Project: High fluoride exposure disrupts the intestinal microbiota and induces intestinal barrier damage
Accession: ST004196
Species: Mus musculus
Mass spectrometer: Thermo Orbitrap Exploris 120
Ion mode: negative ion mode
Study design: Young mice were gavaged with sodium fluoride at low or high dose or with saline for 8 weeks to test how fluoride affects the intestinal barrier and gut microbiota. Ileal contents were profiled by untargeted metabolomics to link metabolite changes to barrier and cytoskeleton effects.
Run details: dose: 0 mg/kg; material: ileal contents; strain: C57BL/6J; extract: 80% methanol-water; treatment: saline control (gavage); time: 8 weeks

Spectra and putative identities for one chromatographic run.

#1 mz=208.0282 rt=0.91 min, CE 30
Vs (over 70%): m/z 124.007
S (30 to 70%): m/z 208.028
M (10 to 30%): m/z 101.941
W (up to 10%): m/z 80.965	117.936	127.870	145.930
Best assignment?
C6H10NO5S-; most likely C6H11NO5S as [M-H]-. No structure assigned. (p = 0.99).
Peak formulas, by exact mass: m/z 208.028 C6H10NO5S- (precursor); m/z 124.007 C2H6NO3S- loss of C4H4O2; m/z 80.965 HO3S-

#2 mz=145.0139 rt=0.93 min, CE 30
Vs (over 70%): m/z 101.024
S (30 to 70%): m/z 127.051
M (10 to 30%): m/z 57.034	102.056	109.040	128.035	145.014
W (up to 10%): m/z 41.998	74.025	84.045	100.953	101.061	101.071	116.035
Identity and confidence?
Ion formula C5H5O5-; adduct and structure open. (p = 1.00).
Peak formulas, by exact mass: m/z 145.014 C5H5O5- (precursor); m/z 101.024 C4H5O3- loss of CO2; m/z 57.034 C3H5O- loss of C2O4

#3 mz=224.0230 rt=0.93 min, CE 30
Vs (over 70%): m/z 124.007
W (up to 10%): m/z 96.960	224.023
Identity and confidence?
C6H10NO6S-; most likely C6H11NO6S as [M-H]-. No structure assigned. Likely class: Fatty Acyls. (p = 0.99).
Peak formulas, by exact mass: m/z 224.023 C6H10NO6S- (precursor); m/z 124.007 C2H6NO3S-
Structure candidates for C6H11NO6S [M-H]-, most likely first: 7% succinoyltaurine, O=C(O)CCC(=O)NCCS(=O)(=O)O; 7% O=CC(O)CC(=O)NCCS(=O)(=O)O (in silico); 86% none of these

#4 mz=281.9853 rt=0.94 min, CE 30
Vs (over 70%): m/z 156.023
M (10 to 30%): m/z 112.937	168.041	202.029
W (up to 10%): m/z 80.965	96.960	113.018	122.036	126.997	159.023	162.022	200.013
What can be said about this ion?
Tentative composition C6H8N3O6S2-. (p = 0.51).
Peak formulas, by exact mass: m/z 202.029 C6H8N3O3S- loss of SO3; m/z 200.013 C6H6N3O3S- loss of H2O3S; m/z 168.041 C6H6N3O3-; m/z 162.022 C5H8NO3S-; m/z 159.023 C5H7N2O2S-; m/z 156.023 C5H6N3OS-; m/z 126.997 C4H3N2OS-; m/z 122.036 C5H4N3O-; m/z 112.937 HO3S2-

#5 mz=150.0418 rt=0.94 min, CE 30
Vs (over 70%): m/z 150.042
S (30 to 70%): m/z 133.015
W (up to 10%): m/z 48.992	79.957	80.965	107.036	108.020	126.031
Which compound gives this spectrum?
guanine, C5H5N5O, [M-H]-, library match (level 2). SMILES Nc1nc(=O)c2[nH]cnc2[nH]1. Belongs to Organoheterocyclic compounds > Imidazopyrimidines.
Peak formulas, by exact mass: m/z 150.042 C5H4N5O- (precursor); m/z 108.020 C4H2N3O- loss of CH2N2; m/z 107.036 C4H3N4- loss of HNCO

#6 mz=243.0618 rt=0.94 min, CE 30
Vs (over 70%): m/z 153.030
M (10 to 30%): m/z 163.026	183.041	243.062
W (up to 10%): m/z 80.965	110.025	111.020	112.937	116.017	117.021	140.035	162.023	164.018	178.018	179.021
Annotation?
Ion formula C9H11N2O6-; adduct and structure open. Likely class: Nucleoside and nucleotide analogues. (p = 1.00).
Peak formulas, by exact mass: m/z 243.062 C9H11N2O6- (precursor); m/z 183.041 C7H7N2O4- loss of C2H4O2; m/z 153.030 C6H5N2O3- loss of C3H6O3; m/z 140.035 C6H6NO3-

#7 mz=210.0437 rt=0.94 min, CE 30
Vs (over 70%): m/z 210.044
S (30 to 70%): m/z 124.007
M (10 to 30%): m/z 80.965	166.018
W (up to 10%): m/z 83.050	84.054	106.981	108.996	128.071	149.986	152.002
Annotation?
Ion formula C6H12NO5S-; adduct and structure open. (p = 1.00).
Peak formulas, by exact mass: m/z 210.044 C6H12NO5S- (precursor); m/z 166.018 C4H8NO4S- loss of C2H4O; m/z 149.986 C3H4NO4S- loss of C3H8O; m/z 128.071 C6H10NO2- loss of H2O3S; m/z 124.007 C2H6NO3S- loss of C4H6O2; m/z 106.981 C2H3O3S-; m/z 83.050 C5H7O-; m/z 80.965 HO3S-

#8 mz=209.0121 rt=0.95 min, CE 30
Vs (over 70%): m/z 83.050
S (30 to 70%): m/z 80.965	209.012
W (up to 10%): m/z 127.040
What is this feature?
C6H9O6S-; most likely C6H10O6S as [M-H]-. No structure assigned. (p = 0.98).
Peak formulas, by exact mass: m/z 209.012 C6H9O6S- (precursor); m/z 127.040 C6H7O3- loss of H2O3S; m/z 83.050 C5H7O-; m/z 80.965 HO3S-

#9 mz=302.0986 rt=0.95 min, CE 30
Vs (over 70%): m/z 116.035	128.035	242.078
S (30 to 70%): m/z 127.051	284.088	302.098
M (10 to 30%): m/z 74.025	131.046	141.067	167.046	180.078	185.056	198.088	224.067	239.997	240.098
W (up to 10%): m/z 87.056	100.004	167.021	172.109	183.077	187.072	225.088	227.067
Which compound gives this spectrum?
Ion formula C11H16N3O7-; adduct and structure open. (p = 0.99).
Peak formulas, by exact mass: m/z 302.098 C11H16N3O7- (precursor); m/z 284.088 C11H14N3O6- loss of H2O; m/z 242.078 C9H12N3O5- loss of C2H4O2; m/z 240.098 C10H14N3O4- loss of CH2O3; m/z 227.067 C9H11N2O5- loss of C2H5NO2; m/z 224.067 C9H10N3O4- loss of C2H6O3; m/z 198.088 C8H12N3O3-; m/z 185.056 C7H9N2O4-; m/z 183.077 C8H11N2O3-; m/z 180.078 C8H10N3O2-; m/z 167.046 C7H7N2O3-; m/z 141.067 C6H9N2O2-; m/z 131.046 C4H7N2O3-; m/z 128.035 C5H6NO3-; m/z 127.051 C5H7N2O2-; m/z 116.035 C4H6NO3-; m/z 100.004 C3H2NO3-; m/z 87.056 C3H7N2O-; m/z 74.025 C2H4NO2-

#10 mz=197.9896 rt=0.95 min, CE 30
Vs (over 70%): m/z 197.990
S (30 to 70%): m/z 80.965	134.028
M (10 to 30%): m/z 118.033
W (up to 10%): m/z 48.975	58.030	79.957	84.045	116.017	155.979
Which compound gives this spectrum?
Ion formula C4H8NO4S2-; adduct and structure open. Likely class: Carboxylic acids and derivatives. (p = 1.00).
Peak formulas, by exact mass: m/z 197.990 C4H8NO4S2- (precursor); m/z 155.979 C2H6NO3S2- loss of C2H2O; m/z 134.028 C4H8NO2S- loss of O2S; m/z 118.033 C4H8NOS- loss of SO3; m/z 116.017 C4H6NOS- loss of H2O3S; m/z 84.045 C4H6NO-; m/z 80.965 HO3S-; m/z 58.030 C2H4NO-; m/z 48.975 HOS-

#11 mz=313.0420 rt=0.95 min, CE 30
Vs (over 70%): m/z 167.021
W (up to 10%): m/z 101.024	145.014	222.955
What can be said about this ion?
Tentative composition C10H9N4O8-. (p = 0.73).
Peak formulas, by exact mass: m/z 167.021 C5H3N4O3-; m/z 145.014 C5H5O5-; m/z 101.024 C4H5O3-

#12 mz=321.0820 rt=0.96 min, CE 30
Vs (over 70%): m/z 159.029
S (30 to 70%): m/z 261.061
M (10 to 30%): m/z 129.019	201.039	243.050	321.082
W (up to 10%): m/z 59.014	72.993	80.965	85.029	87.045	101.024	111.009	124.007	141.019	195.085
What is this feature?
Ion formula C12H17O10-; adduct and structure open. (p = 0.99).
Peak formulas, by exact mass: m/z 321.082 C12H17O10- (precursor); m/z 261.061 C10H13O8- loss of C2H4O2; m/z 243.050 C10H11O7- loss of C2H6O3; m/z 201.039 C8H9O6-; m/z 159.029 C6H7O5-; m/z 141.019 C6H5O4-; m/z 129.019 C5H5O4-; m/z 111.009 C5H3O3-; m/z 101.024 C4H5O3-; m/z 87.045 C4H7O2-; m/z 72.993 C2HO3-; m/z 59.014 C2H3O2-
